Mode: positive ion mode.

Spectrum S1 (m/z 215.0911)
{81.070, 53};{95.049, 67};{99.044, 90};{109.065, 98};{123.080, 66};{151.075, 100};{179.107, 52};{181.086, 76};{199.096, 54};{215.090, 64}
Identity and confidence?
Ion formula probably C10H15O5+. tR 0.6 min.
Assigned peaks: m/z 81.070 C6H9+ | m/z 95.049 C6H7O+ | m/z 99.044 C5H7O2+ | m/z 109.065 C7H9O+ | m/z 151.075 C9H11O2+ | m/z 215.090 C10H15O5+ precursor

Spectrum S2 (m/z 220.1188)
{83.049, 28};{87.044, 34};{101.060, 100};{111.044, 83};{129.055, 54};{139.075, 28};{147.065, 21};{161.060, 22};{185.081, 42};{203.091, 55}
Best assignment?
Likely formula C9H14O5 ([M+NH4]+, ion C9H18NO5+). tR 0.9 min.
Assigned peaks: m/z 83.049 C5H7O+ | m/z 87.044 C4H7O2+ | m/z 101.060 C5H9O2+ | m/z 111.044 C6H7O2+ | m/z 129.055 C6H9O3+ | m/z 139.075 C8H11O2+ | m/z 147.065 C6H11O4+ | m/z 185.081 C9H13O4+ | m/z 203.091 C9H15O5+

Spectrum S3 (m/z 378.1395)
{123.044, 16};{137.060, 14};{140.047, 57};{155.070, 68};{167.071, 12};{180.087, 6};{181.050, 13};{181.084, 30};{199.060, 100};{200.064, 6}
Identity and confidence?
Glucosyringic acid, COc1cc(C(=O)O)cc(OC)c1OC1OC(CO)C(O)C(O)C1O or a close isomer (C15H20O10, [M+NH4]+). Class: Tannins. tR 1.0 min.
Assigned peaks: m/z 123.044 C7H7O2+ | m/z 137.060 C8H9O2+ | m/z 140.047 C7H8O3+• | m/z 155.070 C8H11O3+ | m/z 167.071 C9H11O3+ | m/z 180.087 C6H14NO5+ | m/z 181.050 C9H9O4+ | m/z 199.060 C9H11O5+
Possible structures for C15H20O10 [M+NH4]+ (probability): Glucosyringic acid, COc1cc(C(=O)O)cc(OC)c1OC1OC(CO)C(O)C(O)C1O: 39% | Benzoic acid + 1O, 2MeO, O-Hex, COc1cc(C(=O)OC2OC(CO)C(O)C(O)C2O)cc(OC)c1O: 12% | not listed: 49%

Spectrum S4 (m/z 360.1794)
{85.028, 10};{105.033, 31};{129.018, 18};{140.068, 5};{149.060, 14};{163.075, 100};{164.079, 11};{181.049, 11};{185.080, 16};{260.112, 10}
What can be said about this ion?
Likely formula C20H22O5 ([M+NH4]+, ion C20H26NO5+). Class: Benzene and substituted derivatives. tR 0.7 min.
Assigned peaks: m/z 85.028 C4H5O2+ | m/z 105.033 C7H5O+ | m/z 129.018 C5H5O4+ | m/z 149.060 C9H9O2+ | m/z 163.075 C10H11O2+ | m/z 181.049 C9H9O4+ | m/z 185.080 C9H13O4+
Possible structures for C20H22O5 [M+NH4]+ (probability): Di(propylene glycol) dibenzoate, CC(COCC(C)OC(=O)c1ccccc1)OC(=O)c1ccccc1: 30% | 2-(2-benzoyloxypropoxy)propyl benzoate, CC(COC(=O)c1ccccc1)OCC(C)OC(=O)c1ccccc1: 14% | 3-(3-benzoyloxypropoxy)propyl benzoate, O=C(OCCCOCCCOC(=O)c1ccccc1)c1ccccc1: 8% | 2-(1-benzoyloxypropan-2-yloxy)propyl benzoate, CC(COC(=O)c1ccccc1)OC(C)COC(=O)c1ccccc1: 7% | not listed: 41%

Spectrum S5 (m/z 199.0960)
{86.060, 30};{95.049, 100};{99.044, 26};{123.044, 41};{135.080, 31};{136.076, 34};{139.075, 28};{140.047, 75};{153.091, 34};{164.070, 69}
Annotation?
Likely formula C10H14O4 ([M+H]+, ion C10H15O4+). tR 0.8 min.
Assigned peaks: m/z 95.049 C6H7O+ | m/z 99.044 C5H7O2+ | m/z 123.044 C7H7O2+ | m/z 139.075 C8H11O2+ | m/z 140.047 C7H8O3+• | m/z 153.091 C9H13O2+

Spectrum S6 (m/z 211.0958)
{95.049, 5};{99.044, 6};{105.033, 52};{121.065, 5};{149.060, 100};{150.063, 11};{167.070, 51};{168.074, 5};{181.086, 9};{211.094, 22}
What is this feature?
Ion formula probably C11H15O4+. tR 0.7 min.
Assigned peaks: m/z 95.049 C6H7O+ | m/z 99.044 C5H7O2+ | m/z 105.033 C7H5O+ | m/z 121.065 C8H9O+ | m/z 149.060 C9H9O2+ | m/z 167.070 C9H11O3+ | m/z 181.086 C10H13O3+ | m/z 211.094 C11H15O4+ precursor

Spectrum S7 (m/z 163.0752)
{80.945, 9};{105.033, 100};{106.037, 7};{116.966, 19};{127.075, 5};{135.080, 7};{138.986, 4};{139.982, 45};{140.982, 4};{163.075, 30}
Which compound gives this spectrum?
Ion formula C10H11O2+; adduct and structure open. tR 0.7 min.
Assigned peaks: m/z 105.033 C7H5O+ | m/z 163.075 C10H11O2+ precursor
Possible structures for C10H10O2 [M+H]+ (probability): Benzoylacetone, CC(=O)CC(=O)c1ccccc1: 14% | Allyl benzoate, C=CCOC(=O)c1ccccc1: 3% | not listed: 83%

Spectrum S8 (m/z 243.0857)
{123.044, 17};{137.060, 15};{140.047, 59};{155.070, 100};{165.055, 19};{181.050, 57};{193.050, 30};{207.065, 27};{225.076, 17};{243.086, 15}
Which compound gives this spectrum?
Likely formula C11H14O6 ([M+H]+, ion C11H15O6+). Class: Organooxygen compounds. tR 1.0 min.
Assigned peaks: m/z 123.044 C7H7O2+ | m/z 137.060 C8H9O2+ | m/z 140.047 C7H8O3+• | m/z 155.070 C8H11O3+ | m/z 165.055 C9H9O3+ | m/z 181.050 C9H9O4+ | m/z 193.050 C10H9O4+ | m/z 207.065 C11H11O4+ | m/z 225.076 C11H13O5+ | m/z 243.086 C11H15O6+ precursor
Possible structures for C11H14O6 [M+H]+ (probability): 2,3-dihydroxy-1-(4-hydroxy-3,5-dimethoxyphenyl)propan-1-one, COc1cc(C(=O)C(O)CO)cc(OC)c1O: 48% | methyl 2-hydroxy-2-(4-hydroxy-3,5-dimethoxyphenyl)acetate, COC(=O)C(O)c1cc(OC)c(O)c(OC)c1: 4% | not listed: 48%

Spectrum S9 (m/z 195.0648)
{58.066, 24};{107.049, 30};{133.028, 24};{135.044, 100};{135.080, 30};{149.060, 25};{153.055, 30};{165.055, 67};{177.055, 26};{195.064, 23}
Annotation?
Ion formula C10H11O4+; adduct and structure open. tR 0.8 min.
Assigned peaks: m/z 107.049 C7H7O+ | m/z 133.028 C8H5O2+ | m/z 135.044 C8H7O2+ | m/z 149.060 C9H9O2+ | m/z 153.055 C8H9O3+ | m/z 165.055 C9H9O3+ | m/z 177.055 C10H9O3+ | m/z 195.064 C10H11O4+ precursor

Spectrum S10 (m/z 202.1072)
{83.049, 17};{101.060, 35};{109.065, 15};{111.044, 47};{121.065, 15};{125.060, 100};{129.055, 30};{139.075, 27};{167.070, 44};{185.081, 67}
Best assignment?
Ion formula C9H16NO4+; adduct and structure open. tR 0.8 min.
Assigned peaks: m/z 83.049 C5H7O+ | m/z 101.060 C5H9O2+ | m/z 109.065 C7H9O+ | m/z 111.044 C6H7O2+ | m/z 121.065 C8H9O+ | m/z 125.060 C7H9O2+ | m/z 129.055 C6H9O3+ | m/z 139.075 C8H11O2+ | m/z 167.070 C9H11O3+ | m/z 185.081 C9H13O4+

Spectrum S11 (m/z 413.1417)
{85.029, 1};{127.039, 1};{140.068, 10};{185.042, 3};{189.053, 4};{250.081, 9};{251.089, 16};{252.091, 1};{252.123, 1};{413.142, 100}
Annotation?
Likely formula C17H26O10 ([M+Na]+, ion C17H26NaO10+). tR 0.8 min.
Assigned peaks: m/z 85.029 C4H5O2+ | m/z 127.039 C6H7O3+ | m/z 185.042 C6H10NaO5+ | m/z 189.053 C9H10NaO3+ | m/z 250.081 C11H15NaO5+• | m/z 251.089 C11H16NaO5+ | m/z 413.142 C17H26NaO10+ precursor
Possible structures for C17H26O10 [M+Na]+ (probability): COc1cc(CC(O)CO)cc(OC)c1OC1OC(CO)C(O)C(O)C1O: 48% | not listed: 52%

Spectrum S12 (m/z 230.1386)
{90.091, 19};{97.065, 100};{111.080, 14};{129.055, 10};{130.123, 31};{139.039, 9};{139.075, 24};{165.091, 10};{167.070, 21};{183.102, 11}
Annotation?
Ion formula C11H20NO4+; adduct and structure open. tR 0.8 min.
Assigned peaks: m/z 97.065 C6H9O+ | m/z 111.080 C7H11O+ | m/z 129.055 C6H9O3+ | m/z 139.075 C8H11O2+ | m/z 165.091 C10H13O2+ | m/z 167.070 C9H11O3+ | m/z 183.102 C10H15O3+

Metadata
Species: Homo sapiens
Acquired on: Q Exactive
Time: day 1
Extract: ethanol-water (9:1)
Method: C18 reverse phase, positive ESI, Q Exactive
Material: oral cavity swab
Accession: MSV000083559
